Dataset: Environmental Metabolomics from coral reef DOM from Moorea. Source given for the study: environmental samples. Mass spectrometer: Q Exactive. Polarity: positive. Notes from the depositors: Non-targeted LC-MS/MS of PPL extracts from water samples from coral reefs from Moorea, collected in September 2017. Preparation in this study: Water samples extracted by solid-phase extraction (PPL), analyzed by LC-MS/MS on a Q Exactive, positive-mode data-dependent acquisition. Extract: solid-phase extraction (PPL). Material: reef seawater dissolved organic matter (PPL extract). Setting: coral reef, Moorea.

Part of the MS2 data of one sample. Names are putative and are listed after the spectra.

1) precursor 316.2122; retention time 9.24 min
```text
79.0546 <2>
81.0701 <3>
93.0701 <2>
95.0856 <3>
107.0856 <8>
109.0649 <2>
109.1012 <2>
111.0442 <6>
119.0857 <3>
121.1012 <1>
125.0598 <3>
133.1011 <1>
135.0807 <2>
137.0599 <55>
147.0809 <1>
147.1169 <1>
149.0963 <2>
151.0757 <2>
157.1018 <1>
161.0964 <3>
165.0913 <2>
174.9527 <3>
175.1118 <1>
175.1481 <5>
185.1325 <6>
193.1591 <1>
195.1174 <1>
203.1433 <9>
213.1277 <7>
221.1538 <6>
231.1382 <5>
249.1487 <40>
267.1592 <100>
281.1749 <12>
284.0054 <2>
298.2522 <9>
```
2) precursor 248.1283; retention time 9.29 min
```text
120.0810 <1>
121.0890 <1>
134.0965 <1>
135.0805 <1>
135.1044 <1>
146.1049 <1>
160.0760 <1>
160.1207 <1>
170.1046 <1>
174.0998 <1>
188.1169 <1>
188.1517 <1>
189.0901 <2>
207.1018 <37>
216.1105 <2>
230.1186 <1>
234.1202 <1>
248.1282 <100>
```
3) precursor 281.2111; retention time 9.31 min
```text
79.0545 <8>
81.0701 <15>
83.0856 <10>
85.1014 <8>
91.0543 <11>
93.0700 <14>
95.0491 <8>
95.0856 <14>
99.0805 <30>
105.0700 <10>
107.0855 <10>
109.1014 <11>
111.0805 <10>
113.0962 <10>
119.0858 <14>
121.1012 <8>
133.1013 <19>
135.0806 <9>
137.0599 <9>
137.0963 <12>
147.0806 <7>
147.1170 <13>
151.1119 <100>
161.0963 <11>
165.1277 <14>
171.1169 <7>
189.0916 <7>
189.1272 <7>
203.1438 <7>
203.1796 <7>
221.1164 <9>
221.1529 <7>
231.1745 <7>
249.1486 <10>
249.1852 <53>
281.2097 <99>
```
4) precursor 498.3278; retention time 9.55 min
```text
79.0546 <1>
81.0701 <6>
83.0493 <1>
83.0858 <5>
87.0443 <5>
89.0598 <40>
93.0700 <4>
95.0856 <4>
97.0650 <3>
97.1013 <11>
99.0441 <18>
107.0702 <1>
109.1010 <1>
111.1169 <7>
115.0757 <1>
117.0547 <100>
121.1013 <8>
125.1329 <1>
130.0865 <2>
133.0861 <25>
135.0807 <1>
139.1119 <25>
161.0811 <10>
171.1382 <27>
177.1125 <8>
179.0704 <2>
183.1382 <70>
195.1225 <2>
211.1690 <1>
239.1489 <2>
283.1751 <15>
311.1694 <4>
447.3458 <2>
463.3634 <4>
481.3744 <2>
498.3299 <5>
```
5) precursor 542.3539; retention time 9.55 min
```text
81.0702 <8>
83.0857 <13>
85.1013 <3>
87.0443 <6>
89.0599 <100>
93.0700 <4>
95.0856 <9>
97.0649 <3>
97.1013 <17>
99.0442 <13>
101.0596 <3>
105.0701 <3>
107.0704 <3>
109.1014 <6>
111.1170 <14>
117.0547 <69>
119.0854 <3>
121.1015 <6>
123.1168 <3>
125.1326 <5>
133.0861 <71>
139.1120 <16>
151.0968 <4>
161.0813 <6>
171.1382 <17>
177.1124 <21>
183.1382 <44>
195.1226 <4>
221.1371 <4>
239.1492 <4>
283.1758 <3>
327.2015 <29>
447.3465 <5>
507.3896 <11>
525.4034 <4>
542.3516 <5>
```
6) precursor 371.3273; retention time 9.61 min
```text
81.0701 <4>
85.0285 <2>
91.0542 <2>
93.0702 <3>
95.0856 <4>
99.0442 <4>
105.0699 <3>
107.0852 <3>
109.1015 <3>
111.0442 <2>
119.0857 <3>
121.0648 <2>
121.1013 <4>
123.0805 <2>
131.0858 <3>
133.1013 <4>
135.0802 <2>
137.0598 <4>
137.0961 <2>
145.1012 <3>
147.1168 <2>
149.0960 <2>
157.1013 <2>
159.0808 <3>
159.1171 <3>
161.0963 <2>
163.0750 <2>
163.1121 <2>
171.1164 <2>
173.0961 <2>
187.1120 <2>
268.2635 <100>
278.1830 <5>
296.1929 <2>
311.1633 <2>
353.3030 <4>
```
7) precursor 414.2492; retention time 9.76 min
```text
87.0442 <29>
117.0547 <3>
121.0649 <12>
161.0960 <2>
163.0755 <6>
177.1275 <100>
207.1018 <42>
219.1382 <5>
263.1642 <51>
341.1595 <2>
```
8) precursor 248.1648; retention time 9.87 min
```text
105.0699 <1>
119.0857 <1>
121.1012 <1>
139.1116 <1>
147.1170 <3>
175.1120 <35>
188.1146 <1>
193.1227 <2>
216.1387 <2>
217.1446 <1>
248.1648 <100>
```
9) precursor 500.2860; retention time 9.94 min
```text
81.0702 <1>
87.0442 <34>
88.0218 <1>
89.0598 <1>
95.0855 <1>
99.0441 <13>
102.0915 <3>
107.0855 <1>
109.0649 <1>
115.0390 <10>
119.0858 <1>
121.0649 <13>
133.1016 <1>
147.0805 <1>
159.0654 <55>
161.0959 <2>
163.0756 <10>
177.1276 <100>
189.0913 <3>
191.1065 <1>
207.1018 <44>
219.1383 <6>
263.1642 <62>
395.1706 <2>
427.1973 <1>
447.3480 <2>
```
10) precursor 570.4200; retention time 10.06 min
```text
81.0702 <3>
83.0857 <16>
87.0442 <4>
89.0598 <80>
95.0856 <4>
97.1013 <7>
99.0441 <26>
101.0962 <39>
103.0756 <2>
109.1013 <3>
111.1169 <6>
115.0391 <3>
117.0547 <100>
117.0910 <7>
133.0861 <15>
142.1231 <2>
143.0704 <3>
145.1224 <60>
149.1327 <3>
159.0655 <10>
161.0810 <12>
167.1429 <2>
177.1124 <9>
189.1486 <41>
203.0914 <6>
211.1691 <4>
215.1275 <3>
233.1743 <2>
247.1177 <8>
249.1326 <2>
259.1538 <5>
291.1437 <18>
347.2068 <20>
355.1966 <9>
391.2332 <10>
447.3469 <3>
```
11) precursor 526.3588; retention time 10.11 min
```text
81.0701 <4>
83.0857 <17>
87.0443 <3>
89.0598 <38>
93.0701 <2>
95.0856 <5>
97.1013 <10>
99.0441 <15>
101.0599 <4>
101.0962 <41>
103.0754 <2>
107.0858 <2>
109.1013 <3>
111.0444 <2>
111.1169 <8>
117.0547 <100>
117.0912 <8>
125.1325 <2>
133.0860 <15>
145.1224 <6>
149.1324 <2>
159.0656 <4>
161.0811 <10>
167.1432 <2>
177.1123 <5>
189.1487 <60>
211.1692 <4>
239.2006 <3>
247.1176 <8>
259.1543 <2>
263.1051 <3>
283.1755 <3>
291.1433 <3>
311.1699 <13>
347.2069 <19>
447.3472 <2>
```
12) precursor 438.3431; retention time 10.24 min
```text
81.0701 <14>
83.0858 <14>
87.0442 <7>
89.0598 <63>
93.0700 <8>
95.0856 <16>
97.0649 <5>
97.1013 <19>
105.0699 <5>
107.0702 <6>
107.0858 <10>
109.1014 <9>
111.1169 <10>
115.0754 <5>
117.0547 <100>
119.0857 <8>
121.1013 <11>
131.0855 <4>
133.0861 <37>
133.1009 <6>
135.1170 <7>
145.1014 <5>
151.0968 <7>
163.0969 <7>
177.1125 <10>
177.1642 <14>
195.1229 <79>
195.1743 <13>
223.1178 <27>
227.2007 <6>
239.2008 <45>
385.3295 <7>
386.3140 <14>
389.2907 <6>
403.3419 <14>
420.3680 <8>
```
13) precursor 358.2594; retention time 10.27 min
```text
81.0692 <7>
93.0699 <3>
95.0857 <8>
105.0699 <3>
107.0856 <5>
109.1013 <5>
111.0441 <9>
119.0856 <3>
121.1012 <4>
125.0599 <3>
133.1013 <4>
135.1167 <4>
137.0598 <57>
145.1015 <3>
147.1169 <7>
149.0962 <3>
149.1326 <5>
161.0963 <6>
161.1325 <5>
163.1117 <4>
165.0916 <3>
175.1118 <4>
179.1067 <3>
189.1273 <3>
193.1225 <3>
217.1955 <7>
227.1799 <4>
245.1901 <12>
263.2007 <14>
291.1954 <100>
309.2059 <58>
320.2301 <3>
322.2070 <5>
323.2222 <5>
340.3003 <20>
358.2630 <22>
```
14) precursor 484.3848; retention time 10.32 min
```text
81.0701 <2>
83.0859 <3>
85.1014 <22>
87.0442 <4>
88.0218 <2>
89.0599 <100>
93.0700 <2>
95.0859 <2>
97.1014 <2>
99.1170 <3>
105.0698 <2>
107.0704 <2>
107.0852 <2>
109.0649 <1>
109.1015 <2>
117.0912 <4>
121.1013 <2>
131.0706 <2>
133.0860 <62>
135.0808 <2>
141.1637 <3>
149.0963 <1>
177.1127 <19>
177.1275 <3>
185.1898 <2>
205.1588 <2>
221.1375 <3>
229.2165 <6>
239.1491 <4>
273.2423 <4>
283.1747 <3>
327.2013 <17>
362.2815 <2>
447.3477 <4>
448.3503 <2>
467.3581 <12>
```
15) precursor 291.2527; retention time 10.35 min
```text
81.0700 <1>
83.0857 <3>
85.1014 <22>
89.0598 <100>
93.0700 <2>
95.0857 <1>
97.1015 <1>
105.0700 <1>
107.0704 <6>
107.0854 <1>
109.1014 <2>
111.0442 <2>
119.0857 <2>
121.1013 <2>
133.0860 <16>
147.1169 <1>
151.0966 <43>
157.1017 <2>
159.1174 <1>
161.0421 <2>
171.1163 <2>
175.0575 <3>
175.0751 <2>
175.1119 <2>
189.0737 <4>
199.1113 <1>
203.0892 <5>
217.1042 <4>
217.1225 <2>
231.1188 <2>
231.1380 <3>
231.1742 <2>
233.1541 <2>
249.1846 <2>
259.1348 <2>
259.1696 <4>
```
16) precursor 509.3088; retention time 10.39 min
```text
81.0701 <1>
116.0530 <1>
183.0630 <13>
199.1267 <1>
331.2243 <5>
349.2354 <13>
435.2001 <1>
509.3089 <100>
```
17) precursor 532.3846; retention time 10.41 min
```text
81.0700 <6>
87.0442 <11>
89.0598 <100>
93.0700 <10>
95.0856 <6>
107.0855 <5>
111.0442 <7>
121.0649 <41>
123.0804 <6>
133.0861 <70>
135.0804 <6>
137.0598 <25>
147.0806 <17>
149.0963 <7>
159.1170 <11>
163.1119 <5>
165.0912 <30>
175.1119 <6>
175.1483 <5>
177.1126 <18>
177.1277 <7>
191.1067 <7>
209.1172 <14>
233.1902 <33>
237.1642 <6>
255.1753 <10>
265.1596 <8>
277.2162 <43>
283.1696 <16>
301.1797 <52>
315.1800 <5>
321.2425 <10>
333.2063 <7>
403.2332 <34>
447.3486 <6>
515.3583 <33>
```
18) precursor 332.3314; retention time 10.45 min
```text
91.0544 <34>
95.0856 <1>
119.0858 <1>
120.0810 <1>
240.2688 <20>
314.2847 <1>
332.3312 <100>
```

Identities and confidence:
1 (316.2122): Likely formula C16H26O5 ([M+NH4]+, ion C16H30NO5+).
Ranked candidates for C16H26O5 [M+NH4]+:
  9-(2-methoxy-3,4-dimethyl-5-oxofuran-2-yl)nonanoic acid, COC1(CCCCCCCCC(=O)O)OC(=O)C(C)=C1C (in silico): 0.10
  none of these: 0.90
Assigned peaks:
  281.1749 C16H25O4+ (H2O + NH3 lost)
  267.1592 C15H23O4+ (CH7NO lost)
  249.1487 C15H21O3+ (CH9NO2 lost)
  231.1382 C15H19O2+ (CH11NO3 lost)
  221.1538 C14H21O2+ (C2H9NO3 lost)
  213.1277 C15H17O+
  203.1433 C14H19O+
  185.1325 C14H17+
  175.1481 C13H19+
  137.0599 C8H9O2+
  111.0442 C6H7O2+
  107.0856 C8H11+
2 (248.1283): The ion is C14H18NO3+.
Assigned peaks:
  248.1282 C14H18NO3+ precursor
  207.1018 C12H15O3+ (C2H3N lost)
3 (281.2111): Unassigned.
4 (498.3278): Likely formula C23H44O10 ([M+NH4]+, ion C23H48NO10+).
Assigned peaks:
  498.3299 C23H48NO10+ precursor
  311.1694 C13H27O8+
  283.1751 C12H27O7+
  183.1382 C11H19O2+
  177.1125 C8H17O4+
  171.1382 C10H19O2+
  161.0811 C7H13O4+
  139.1119 C9H15O+
  133.0861 C6H13O3+
  121.1013 C9H13+
  117.0547 C5H9O3+
  111.1169 C8H15+
  99.0441 C5H7O2+
  97.1013 C7H13+
  95.0856 C7H11+
  89.0598 C4H9O2+
  87.0443 C4H7O2+
  83.0858 C6H11+
  81.0701 C6H9+
5 (542.3539): Likely formula C25H48O11 ([M+NH4]+, ion C25H52NO11+).
Assigned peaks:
  542.3516 C25H52NO11+ precursor
  327.2015 C14H31O8+
  239.1492 C10H23O6+
  183.1382 C11H19O2+
  177.1124 C8H17O4+
  171.1382 C10H19O2+
  161.0813 C7H13O4+
  139.1120 C9H15O+
  133.0861 C6H13O3+
  125.1326 C9H17+
  121.1015 C9H13+
  117.0547 C5H9O3+
  111.1170 C8H15+
  109.1014 C8H13+
  99.0442 C5H7O2+
  97.1013 C7H13+
  95.0856 C7H11+
  93.0700 C7H9+
  89.0599 C4H9O2+
  87.0443 C4H7O2+
  83.0857 C6H11+
  81.0702 C6H9+
6 (371.3273): The ion is C21H43N2O3+.
Assigned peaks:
  268.2635 C17H34NO+
  99.0442 C5H7O2+
  95.0856 C7H11+
7 (414.2492): The ion is C21H36NO7+. Class: Benzene and substituted derivatives.
Assigned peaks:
  263.1642 C16H23O3+
  219.1382 C14H19O2+
  207.1018 C12H15O3+
  177.1275 C12H17O+
  163.0755 C10H11O2+
  121.0649 C8H9O+
  87.0442 C4H7O2+
8 (248.1648): The ion is C15H22NO2+.
Assigned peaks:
  248.1648 C15H22NO2+ precursor
  216.1387 C14H18NO+ (CH4O lost)
  193.1227 C12H17O2+ (C3H5N lost)
  175.1120 C12H15O+ (C3H7NO lost)
  147.1170 C11H15+
  121.1012 C9H13+
9 (500.2860): Likely formula C25H38O9 ([M+NH4]+, ion C25H42NO9+).
Assigned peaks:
  263.1642 C16H23O3+
  219.1383 C14H19O2+
  207.1018 C12H15O3+
  177.1276 C12H17O+
  163.0756 C10H11O2+
  159.0654 C7H11O4+
  121.0649 C8H9O+
  115.0390 C5H7O3+
  99.0441 C5H7O2+
  87.0442 C4H7O2+
10 (570.4200): Likely formula C28H56O10 ([M+NH4]+, ion C28H60NO10+).
Assigned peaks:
  355.1966 C15H31O9+
  291.1437 C13H23O7+
  259.1538 C13H23O5+
  247.1177 C11H19O6+
  203.0914 C9H15O5+
  189.1486 C10H21O3+
  177.1124 C8H17O4+
  161.0810 C7H13O4+
  159.0655 C7H11O4+
  145.1224 C8H17O2+
  133.0861 C6H13O3+
  117.0910 C6H13O2+
  117.0547 C5H9O3+
  111.1169 C8H15+
  101.0962 C6H13O+
  99.0441 C5H7O2+
  97.1013 C7H13+
  89.0598 C4H9O2+
  87.0442 C4H7O2+
  83.0857 C6H11+
11 (526.3588): Likely formula C25H48O10 ([M+NH4]+, ion C25H52NO10+).
Ranked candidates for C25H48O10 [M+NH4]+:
  bis[2-[2-(2-butoxyethoxy)ethoxy]ethyl] pentanedioate, CCCCOCCOCCOCCOC(=O)CCCC(=O)OCCOCCOCCOCCCC: 0.18
  none of these: 0.82
Assigned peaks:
  311.1699 C13H27O8+
  247.1176 C11H19O6+
  189.1487 C10H21O3+
  177.1123 C8H17O4+
  161.0811 C7H13O4+
  159.0656 C7H11O4+
  145.1224 C8H17O2+
  133.0860 C6H13O3+
  117.0912 C6H13O2+
  117.0547 C5H9O3+
  111.1169 C8H15+
  101.0962 C6H13O+
  99.0441 C5H7O2+
  97.1013 C7H13+
  95.0856 C7H11+
  89.0598 C4H9O2+
  83.0857 C6H11+
  81.0701 C6H9+
12 (438.3431): Likely formula C22H44O7 ([M+NH4]+, ion C22H48NO7+).
Assigned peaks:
  389.2907 C21H41O6+ (CH7NO lost)
  239.2008 C15H27O2+
  227.2007 C14H27O2+
  223.1178 C9H19O6+
  195.1743 C13H23O+
  195.1229 C8H19O5+
  177.1642 C13H21+
  177.1125 C8H17O4+
  163.0969 C7H15O4+
  151.0968 C6H15O4+
  145.1014 C11H13+
  135.1170 C10H15+
  133.1009 C10H13+
  133.0861 C6H13O3+
  131.0855 C10H11+
  121.1013 C9H13+
  119.0857 C9H11+
  117.0547 C5H9O3+
  115.0754 C6H11O2+
  111.1169 C8H15+
  109.1014 C8H13+
  107.0858 C8H11+
  107.0702 C4H11O3+
  105.0699 C8H9+
  97.1013 C7H13+
  97.0649 C6H9O+
  95.0856 C7H11+
  93.0700 C7H9+
  89.0598 C4H9O2+
  87.0442 C4H7O2+
  83.0858 C6H11+
  81.0701 C6H9+
13 (358.2594): Likely formula C19H32O5 ([M+NH4]+, ion C19H36NO5+).
Assigned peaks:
  358.2630 C19H36NO5+ precursor
  323.2222 C19H31O4+ (H2O + NH3 lost)
  309.2059 C18H29O4+ (CH7NO lost)
  291.1954 C18H27O3+ (CH9NO2 lost)
  263.2007 C17H27O2+ (C2H9NO3 lost)
  245.1901 C17H25O+
  227.1799 C17H23+
  217.1955 C16H25+
  175.1118 C12H15O+
  163.1117 C11H15O+
  161.1325 C12H17+
  161.0963 C11H13O+
  149.1326 C11H17+
  147.1169 C11H15+
  137.0598 C8H9O2+
  135.1167 C10H15+
  133.1013 C10H13+
  111.0441 C6H7O2+
  109.1013 C8H13+
  107.0856 C8H11+
  95.0857 C7H11+
  81.0692 C6H9+
14 (484.3848): Likely formula C24H50O8 ([M+NH4]+, ion C24H54NO8+). Class: Organooxygen compounds.
Ranked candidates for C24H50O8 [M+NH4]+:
  CCCCCCCCCCOCCOCCOCCOCCOCCOCCOCCO: 0.50
  none of these: 0.50
Assigned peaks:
  467.3581 C24H51O8+ (NH3 lost)
  327.2013 C14H31O8+
  229.2165 C14H29O2+
  177.1127 C8H17O4+
  133.0860 C6H13O3+
  89.0599 C4H9O2+
  87.0442 C4H7O2+
  85.1014 C6H13+
15 (291.2527): Likely formula C16H34O4 ([M+H]+, ion C16H35O4+). Class: Organooxygen compounds.
Ranked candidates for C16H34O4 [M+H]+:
  2-[2-(2-decoxyethoxy)ethoxy]ethanol, CCCCCCCCCCOCCOCCOCCO: 0.30
  2-[2-[2-(8-methylnonoxy)ethoxy]ethoxy]ethanol, CC(C)CCCCCCCOCCOCCOCCO: 0.16
  2-[2-[2-(7-methylnonoxy)ethoxy]ethoxy]ethanol, CCC(C)CCCCCCOCCOCCOCCO: 0.06
  2-[2-[2-(3-methylnonoxy)ethoxy]ethoxy]ethanol, CCCCCCC(C)CCOCCOCCOCCO: 0.06
  none of these: 0.42
Assigned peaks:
  151.0966 C6H15O4+
  107.0704 C4H11O3+
  85.1014 C6H13+
16 (509.3088): Likely formula C26H46O8 ([M+Na]+, ion C26H46NaO8+).
Assigned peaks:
  509.3089 C26H46NaO8+ precursor
  349.2354 C19H34NaO4+
  331.2243 C19H32NaO3+
  183.0630 C7H12NaO4+
  81.0701 C6H9+
17 (532.3846): Likely formula C28H50O8 ([M+NH4]+, ion C28H54NO8+).
Ranked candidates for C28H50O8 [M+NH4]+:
  CC(C)(C)CC(C)(C)c1ccc(OCCOCCOCCOCCOCCOCCOCCO)cc1: 0.46
  none of these: 0.54
Assigned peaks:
  515.3583 C28H51O8+ (NH3 lost)
  403.2332 C20H35O8+
  315.1800 C16H27O6+
  283.1696 C19H23O2+
  277.2162 C18H29O2+
  265.1596 C19H21O+
  255.1753 C18H23O+
  237.1642 C18H21+
  233.1902 C16H25O+
  209.1172 C12H17O3+
  191.1067 C12H15O2+
  177.1277 C12H17O+
  175.1483 C13H19+
  175.1119 C12H15O+
  165.0912 C10H13O2+
  163.1119 C11H15O+
  159.1170 C12H15+
  149.0963 C10H13O+
  147.0806 C10H11O+
  137.0598 C8H9O2+
  135.0804 C9H11O+
  123.0804 C8H11O+
  121.0649 C8H9O+
  111.0442 C6H7O2+
  107.0855 C8H11+
  95.0856 C7H11+
  93.0700 C7H9+
  87.0442 C4H7O2+
  81.0700 C6H9+
18 (332.3314): The ion is C23H42N+. Class: Benzene and substituted derivatives.
Assigned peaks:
  332.3312 C23H42N+ precursor
  240.2688 C16H34N+ (C7H8 lost)
  91.0544 C7H7+
